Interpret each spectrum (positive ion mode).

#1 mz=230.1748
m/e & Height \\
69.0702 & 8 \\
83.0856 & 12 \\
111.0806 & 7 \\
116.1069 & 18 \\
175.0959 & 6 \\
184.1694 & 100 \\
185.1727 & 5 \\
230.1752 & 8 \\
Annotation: Likely formula C12H23NO3 ([M+H]+, ion C12H24NO3+). Class: Carboxylic acids and derivatives. tR 2.5 min.
Peak assignments: 230.1752 = C12H24NO3+ (precursor); 184.1694 = C11H22NO+ loss of CH2O2; 116.1069 = C6H14NO+; 111.0806 = C7H11O+; 83.0856 = C6H11+; 69.0702 = C5H9+

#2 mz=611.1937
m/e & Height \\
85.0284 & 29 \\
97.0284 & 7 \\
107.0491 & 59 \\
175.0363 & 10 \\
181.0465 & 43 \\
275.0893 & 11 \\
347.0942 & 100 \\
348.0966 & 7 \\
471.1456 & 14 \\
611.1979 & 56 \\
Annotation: Likely formula C26H36O15 ([M+Na]+, ion C26H36NaO15+). tR 2.5 min.
Peak assignments: 611.1979 = C26H36NaO15+ (precursor); 471.1456 = C19H28NaO12+; 347.0942 = C12H20NaO10+; 275.0893 = C13H16NaO5+; 181.0465 = C7H10NaO4+; 175.0363 = C8H8NaO3+; 107.0491 = C7H7O+; 97.0284 = C5H5O2+; 85.0284 = C4H5O2+

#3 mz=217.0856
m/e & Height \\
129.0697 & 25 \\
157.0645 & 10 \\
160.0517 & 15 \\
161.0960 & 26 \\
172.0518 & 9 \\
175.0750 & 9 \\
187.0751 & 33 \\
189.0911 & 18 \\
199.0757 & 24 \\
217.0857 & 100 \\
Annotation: The ion is C13H13O3+. tR 2.6 min.
Peak assignments: 217.0857 = C13H13O3+ (precursor); 199.0757 = C13H11O2+ loss of H2O; 189.0911 = C12H13O2+ loss of CO; 187.0751 = C12H11O2+ loss of CH2O; 175.0750 = C11H11O2+ loss of C2H2O; 172.0518 = C11H8O2+•; 161.0960 = C11H13O+ loss of C2O2; 160.0517 = C10H8O2+•; 157.0645 = C11H9O+ loss of C2H4O2; 129.0697 = C10H9+ loss of C3H4O3

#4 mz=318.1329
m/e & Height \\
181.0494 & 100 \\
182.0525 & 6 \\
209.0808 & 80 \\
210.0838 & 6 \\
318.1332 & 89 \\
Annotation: Level 4: C17H19NO5 | [M+H]+. tR 2.6 min.
Peak assignments: 318.1332 = C17H20NO5+ (precursor); 209.0808 = C11H13O4+; 181.0494 = C9H9O4+

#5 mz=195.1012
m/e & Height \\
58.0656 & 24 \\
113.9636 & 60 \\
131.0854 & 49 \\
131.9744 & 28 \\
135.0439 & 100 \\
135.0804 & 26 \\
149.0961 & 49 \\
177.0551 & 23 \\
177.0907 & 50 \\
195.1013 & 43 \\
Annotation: The ion is C11H15O3+. tR 2.6 min.
Peak assignments: 195.1013 = C11H15O3+ (precursor); 177.0907 = C11H13O2+ loss of H2O; 149.0961 = C10H13O+ loss of CH2O2; 135.0804 = C9H11O+ loss of C2H4O2; 135.0439 = C8H7O2+ loss of C3H8O; 131.0854 = C10H11+ loss of CH2O2 + H2O

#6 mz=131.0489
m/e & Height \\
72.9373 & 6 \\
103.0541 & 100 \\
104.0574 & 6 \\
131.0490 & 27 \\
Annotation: The ion is C9H7O+. tR 2.6 min.
Peak assignments: 131.0490 = C9H7O+ (precursor); 103.0541 = C8H7+ loss of CO
Structure candidates for C9H8O2 [M+H-H2O]+, most likely first: 14% Cinnamic acid, O=C(O)C=Cc1ccccc1; 86% something else

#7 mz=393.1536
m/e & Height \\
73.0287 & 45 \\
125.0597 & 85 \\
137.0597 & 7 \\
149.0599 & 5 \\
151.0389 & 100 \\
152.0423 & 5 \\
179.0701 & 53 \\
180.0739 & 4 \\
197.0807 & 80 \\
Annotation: The ion is C20H25O8+. Class: Organooxygen compounds. tR 2.6 min.
Peak assignments: 197.0807 = C10H13O4+; 179.0701 = C10H11O3+; 151.0389 = C8H7O3+; 149.0599 = C9H9O2+; 137.0597 = C8H9O2+; 125.0597 = C7H9O2+; 73.0287 = C3H5O2+

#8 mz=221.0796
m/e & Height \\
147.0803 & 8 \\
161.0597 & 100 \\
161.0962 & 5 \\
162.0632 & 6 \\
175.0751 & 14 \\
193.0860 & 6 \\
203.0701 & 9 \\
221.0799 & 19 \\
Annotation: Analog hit: Anhydrobrazilic Acid | COc1ccc2c(=O)c(CC(=O)O)coc2c1 | [M+H]+ | delta -13.9793 | +H2 -O. So [M+H]+ of C12H12O4. The scaffold is a hypothesis. tR 2.6 min.
Peak assignments: 221.0799 = C12H13O4+ (precursor); 193.0860 = C11H13O3+ loss of CO; 175.0751 = C11H11O2+ loss of CH2O2; 161.0597 = C10H9O2+ loss of C2H4O2; 147.0803 = C10H11O+ loss of C2H2O3

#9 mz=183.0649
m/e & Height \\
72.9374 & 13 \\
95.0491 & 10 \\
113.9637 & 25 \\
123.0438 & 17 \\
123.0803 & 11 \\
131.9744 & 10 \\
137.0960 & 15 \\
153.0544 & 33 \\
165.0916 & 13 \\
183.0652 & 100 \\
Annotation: The ion is C9H11O4+. tR 2.6 min.
Peak assignments: 183.0652 = C9H11O4+ (precursor); 153.0544 = C8H9O3+ loss of CH2O; 123.0438 = C7H7O2+ loss of C2H4O2; 95.0491 = C6H7O+ loss of C3H4O3

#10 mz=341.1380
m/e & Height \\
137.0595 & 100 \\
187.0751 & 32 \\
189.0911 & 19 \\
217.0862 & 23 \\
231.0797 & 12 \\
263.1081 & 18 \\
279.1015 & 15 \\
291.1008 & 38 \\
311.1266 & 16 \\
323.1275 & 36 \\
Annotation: The ion is C20H21O5+. tR 2.6 min.
Peak assignments: 323.1275 = C20H19O4+ loss of H2O; 291.1008 = C19H15O3+ loss of CH6O2; 279.1015 = C18H15O3+ loss of C2H6O2; 231.0797 = C17H11O+; 217.0862 = C13H13O3+; 189.0911 = C12H13O2+; 187.0751 = C12H11O2+; 137.0595 = C8H9O2+

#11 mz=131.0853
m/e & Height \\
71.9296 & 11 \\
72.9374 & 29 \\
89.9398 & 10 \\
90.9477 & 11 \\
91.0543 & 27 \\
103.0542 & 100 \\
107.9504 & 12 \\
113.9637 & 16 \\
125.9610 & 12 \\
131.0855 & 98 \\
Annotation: The ion is C10H11+. tR 2.6 min.
Peak assignments: 131.0855 = C10H11+ (precursor); 103.0542 = C8H7+ loss of C2H4; 91.0543 = C7H7+ loss of C3H4

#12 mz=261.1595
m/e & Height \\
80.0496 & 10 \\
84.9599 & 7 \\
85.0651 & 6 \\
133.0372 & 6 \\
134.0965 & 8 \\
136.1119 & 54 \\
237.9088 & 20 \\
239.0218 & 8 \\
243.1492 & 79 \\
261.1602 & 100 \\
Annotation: The ion is C15H21N2O2+. tR 2.7 min.
Peak assignments: 261.1602 = C15H21N2O2+ (precursor); 243.1492 = C15H19N2O+ loss of H2O; 136.1119 = C9H14N+; 134.0965 = C9H12N+; 85.0651 = C5H9O+; 80.0496 = C5H6N+

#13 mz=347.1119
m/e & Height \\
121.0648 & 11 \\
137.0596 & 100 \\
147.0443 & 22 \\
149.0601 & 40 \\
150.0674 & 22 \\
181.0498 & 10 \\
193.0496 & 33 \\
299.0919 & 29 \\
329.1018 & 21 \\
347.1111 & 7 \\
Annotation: The ion is C18H19O7+. tR 2.7 min.
Peak assignments: 347.1111 = C18H19O7+ (precursor); 329.1018 = C18H17O6+ loss of H2O; 299.0919 = C17H15O5+ loss of CH4O2; 193.0496 = C10H9O4+; 181.0498 = C9H9O4+; 150.0674 = C9H10O2+•; 149.0601 = C9H9O2+; 147.0443 = C9H7O2+; 137.0596 = C8H9O2+; 121.0648 = C8H9O+
Structure candidates, most likely first: 27% guaiacylglycerol-beta-vanillic acid ether, COc1cc(C(O)C(CO)Oc2ccc(C(=O)O)cc2OC)ccc1O as [M+H-H2O]+; 5% COc1cc(C2Oc3cc(C=O)cc(OC)c3OC2CO)ccc1O as [M+H]+; 5% COc1cc(C2Oc3c(OC)cc(C(=O)O)cc3C2CO)ccc1O as [M+H]+; 63% something else

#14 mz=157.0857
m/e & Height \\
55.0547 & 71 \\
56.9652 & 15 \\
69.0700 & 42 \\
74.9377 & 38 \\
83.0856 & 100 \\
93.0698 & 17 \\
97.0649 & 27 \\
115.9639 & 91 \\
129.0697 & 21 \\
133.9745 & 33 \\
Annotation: The ion is C8H13O3+. tR 2.7 min.
Peak assignments: 97.0649 = C6H9O+ loss of C2H4O2; 93.0698 = C7H9+ loss of CH2O2 + H2O; 83.0856 = C6H11+ loss of C2H2O3; 69.0700 = C5H9+ loss of C3H4O3; 55.0547 = C4H7+

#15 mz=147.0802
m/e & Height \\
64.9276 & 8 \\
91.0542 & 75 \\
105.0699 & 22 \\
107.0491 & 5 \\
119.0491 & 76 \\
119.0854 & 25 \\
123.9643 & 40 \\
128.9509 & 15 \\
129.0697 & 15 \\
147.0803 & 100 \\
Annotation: The ion is C10H11O+. Class: Benzene and substituted derivatives. tR 2.7 min.
Peak assignments: 147.0803 = C10H11O+ (precursor); 129.0697 = C10H9+ loss of H2O; 119.0854 = C9H11+ loss of CO; 119.0491 = C8H7O+ loss of C2H4; 107.0491 = C7H7O+ loss of C3H4; 105.0699 = C8H9+ loss of C2H2O; 91.0542 = C7H7+ loss of C3H4O

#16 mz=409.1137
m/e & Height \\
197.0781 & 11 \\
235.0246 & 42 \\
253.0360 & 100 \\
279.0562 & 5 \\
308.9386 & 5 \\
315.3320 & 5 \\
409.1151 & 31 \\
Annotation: No annotation. tR 2.7 min.

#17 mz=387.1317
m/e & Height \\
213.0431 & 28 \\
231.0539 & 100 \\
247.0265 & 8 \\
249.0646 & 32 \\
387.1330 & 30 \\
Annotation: Unknown. tR 2.7 min.

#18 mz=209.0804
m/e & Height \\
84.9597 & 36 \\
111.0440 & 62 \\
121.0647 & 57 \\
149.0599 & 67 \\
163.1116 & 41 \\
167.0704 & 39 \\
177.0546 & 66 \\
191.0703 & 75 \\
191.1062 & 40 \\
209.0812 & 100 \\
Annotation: The ion is C11H13O4+. tR 2.7 min.
Peak assignments: 209.0812 = C11H13O4+ (precursor); 191.0703 = C11H11O3+ loss of H2O; 177.0546 = C10H9O3+ loss of CH4O; 167.0704 = C9H11O3+ loss of C2H2O; 149.0599 = C9H9O2+ loss of C2H4O2; 121.0647 = C8H9O+ loss of C3H4O3; 111.0440 = C6H7O2+ loss of C5H6O2

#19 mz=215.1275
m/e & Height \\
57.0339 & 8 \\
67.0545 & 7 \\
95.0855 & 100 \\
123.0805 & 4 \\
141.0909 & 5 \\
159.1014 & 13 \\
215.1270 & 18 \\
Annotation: Likely formula C11H18O4 ([M+H]+, ion C11H19O4+). tR 2.8 min.
Peak assignments: 215.1270 = C11H19O4+ (precursor); 159.1014 = C8H15O3+ loss of C3H4O; 141.0909 = C8H13O2+ loss of C3H6O2; 123.0805 = C8H11O+ loss of C3H8O3; 95.0855 = C7H11+; 67.0545 = C5H7+; 57.0339 = C3H5O+

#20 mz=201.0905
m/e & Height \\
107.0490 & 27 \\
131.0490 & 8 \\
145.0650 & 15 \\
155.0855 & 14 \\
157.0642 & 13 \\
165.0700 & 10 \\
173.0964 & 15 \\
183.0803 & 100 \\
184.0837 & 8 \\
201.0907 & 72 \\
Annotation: The ion is C13H13O2+. tR 2.8 min.
Peak assignments: 201.0907 = C13H13O2+ (precursor); 183.0803 = C13H11O+ loss of H2O; 173.0964 = C12H13O+ loss of CO; 165.0700 = C13H9+ loss of 2 H2O; 157.0642 = C11H9O+ loss of C2H4O; 155.0855 = C12H11+ loss of CH2O2; 145.0650 = C10H9O+ loss of C3H4O; 131.0490 = C9H7O+ loss of C4H6O; 107.0490 = C7H7O+ loss of C6H6O

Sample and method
Mass spectrometer: Q Exactive
Preparation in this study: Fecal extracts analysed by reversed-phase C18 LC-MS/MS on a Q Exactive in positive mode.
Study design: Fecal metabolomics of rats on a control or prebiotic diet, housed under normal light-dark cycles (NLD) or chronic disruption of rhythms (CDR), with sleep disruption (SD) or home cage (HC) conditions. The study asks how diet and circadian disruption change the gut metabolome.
This injection: run type: medium control
Dataset: ONR Primary - Rat - fecal
MassIVE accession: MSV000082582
